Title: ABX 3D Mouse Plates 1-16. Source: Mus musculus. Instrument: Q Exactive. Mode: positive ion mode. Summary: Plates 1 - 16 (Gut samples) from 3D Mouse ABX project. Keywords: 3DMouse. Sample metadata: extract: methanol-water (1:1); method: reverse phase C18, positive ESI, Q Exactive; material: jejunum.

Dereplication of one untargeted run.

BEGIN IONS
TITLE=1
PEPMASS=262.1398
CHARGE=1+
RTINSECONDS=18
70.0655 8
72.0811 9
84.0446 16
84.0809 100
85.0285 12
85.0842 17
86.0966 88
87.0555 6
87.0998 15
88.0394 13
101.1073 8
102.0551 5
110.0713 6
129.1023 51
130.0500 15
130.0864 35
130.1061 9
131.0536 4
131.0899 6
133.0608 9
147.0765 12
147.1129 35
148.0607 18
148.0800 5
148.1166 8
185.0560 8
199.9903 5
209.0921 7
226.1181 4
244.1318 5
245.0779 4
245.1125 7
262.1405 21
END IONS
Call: Fragment formulas: 130.0864 C6H12NO2+, 86.0966 C5H12N+, 84.0809 C5H10N+. The ion is C10H20N3O5+. Class: Carboxylic acids and derivatives.

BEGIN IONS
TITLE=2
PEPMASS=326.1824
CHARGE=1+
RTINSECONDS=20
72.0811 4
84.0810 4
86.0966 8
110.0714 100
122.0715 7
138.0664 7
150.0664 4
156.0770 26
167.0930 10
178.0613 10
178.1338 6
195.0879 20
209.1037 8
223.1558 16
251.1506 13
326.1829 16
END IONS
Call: Peaks explained: 156.0770 C6H10N3O2+, 110.0714 C5H8N3+. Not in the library, but it fragments like Histidinyl-Isoleucine (CCC(C)C(NC(=O)C(N)Cc1c[nH]cn1)C(=O)O) offset by +57.0215 = +C2H3NO. 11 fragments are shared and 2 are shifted. Formula C14H23N5O4, [M+H]+. Treat the relationship as a lead only.

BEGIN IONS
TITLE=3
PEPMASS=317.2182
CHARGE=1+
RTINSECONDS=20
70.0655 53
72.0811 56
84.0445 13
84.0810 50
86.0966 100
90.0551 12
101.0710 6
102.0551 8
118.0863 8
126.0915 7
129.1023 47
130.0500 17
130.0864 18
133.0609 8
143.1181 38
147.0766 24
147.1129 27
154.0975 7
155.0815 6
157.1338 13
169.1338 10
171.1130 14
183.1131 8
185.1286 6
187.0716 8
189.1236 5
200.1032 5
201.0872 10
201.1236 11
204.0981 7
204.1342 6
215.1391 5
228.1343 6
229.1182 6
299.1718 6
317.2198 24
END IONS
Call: Fragment formulas: 86.0966 C5H12N+, 72.0811 C4H10N+, 70.0655 C4H8N+. Ion C14H29N4O4+, likely [M+H]+ of C14H28N4O4; structure open. Class: Polypeptides.

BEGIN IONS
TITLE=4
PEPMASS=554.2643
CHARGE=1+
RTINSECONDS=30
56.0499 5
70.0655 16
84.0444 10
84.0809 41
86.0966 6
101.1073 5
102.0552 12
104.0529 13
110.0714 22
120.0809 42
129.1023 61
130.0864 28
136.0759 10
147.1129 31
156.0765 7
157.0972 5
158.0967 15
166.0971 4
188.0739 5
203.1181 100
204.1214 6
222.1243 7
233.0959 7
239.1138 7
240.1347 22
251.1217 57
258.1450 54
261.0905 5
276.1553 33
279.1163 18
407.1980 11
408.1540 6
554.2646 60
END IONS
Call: Ion C25H40N5O7S+, likely [M+H]+ of C25H39N5O7S; structure open. Class: Polypeptides.
Ranked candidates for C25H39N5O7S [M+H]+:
CSCCC(NC(=O)C(N)Cc1ccccc1)C(=O)NC(CCC(=O)O)C(=O)NC(CCCCN)C(=O)O (in silico): 0.21
not listed: 0.79

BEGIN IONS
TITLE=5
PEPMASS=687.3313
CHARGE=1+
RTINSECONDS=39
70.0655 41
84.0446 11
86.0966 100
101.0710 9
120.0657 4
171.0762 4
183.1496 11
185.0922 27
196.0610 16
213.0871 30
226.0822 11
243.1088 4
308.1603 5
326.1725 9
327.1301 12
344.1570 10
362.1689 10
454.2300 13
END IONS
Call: Peaks explained: 86.0966 C5H12N+, 70.0655 C4H8N+. Ion C28H47N8O12+, likely [M+H]+ of C28H46N8O12; structure open. Class: Polypeptides.
Ranked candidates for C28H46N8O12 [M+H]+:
CCC(C)C(NC(=O)C1CCCN1C(=O)C(N)CC(=O)O)C(=O)NC(CCC(N)=O)C(=O)NC(CC(N)=O)C(=O)NC(C(=O)O)C(C)O (in silico): 0.16
not listed: 0.84

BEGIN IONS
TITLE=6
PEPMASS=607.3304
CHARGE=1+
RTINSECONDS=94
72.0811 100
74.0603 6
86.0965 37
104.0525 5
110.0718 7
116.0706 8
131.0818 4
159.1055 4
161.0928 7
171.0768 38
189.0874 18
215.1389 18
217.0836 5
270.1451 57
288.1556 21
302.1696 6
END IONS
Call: The ion is C25H47N6O11+.

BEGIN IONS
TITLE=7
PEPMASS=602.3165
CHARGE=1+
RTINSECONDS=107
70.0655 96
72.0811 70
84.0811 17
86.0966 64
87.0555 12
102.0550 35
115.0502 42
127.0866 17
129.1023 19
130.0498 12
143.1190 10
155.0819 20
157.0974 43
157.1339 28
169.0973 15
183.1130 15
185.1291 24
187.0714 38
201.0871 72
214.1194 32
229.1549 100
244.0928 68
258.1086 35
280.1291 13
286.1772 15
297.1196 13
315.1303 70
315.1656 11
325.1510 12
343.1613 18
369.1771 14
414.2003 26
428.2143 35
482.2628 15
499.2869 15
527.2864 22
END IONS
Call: Ion C25H44N7O10+, likely [M+H]+ of C25H43N7O10; structure open. Class: Polypeptides.

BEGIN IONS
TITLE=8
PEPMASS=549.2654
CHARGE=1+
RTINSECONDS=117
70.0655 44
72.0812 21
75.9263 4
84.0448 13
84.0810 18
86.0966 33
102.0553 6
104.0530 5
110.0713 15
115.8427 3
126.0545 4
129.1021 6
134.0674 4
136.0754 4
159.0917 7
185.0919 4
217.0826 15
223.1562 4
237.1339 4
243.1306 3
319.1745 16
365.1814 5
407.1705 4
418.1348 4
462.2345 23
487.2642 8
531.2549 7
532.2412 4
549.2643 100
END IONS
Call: Fragments: 462.2345 C21H36NO10+, 86.0966 C5H12N+, 72.0812 C4H10N+, 70.0655 C4H8N+. Formula only (level 4): C24H40N2O12, [M+H]+.
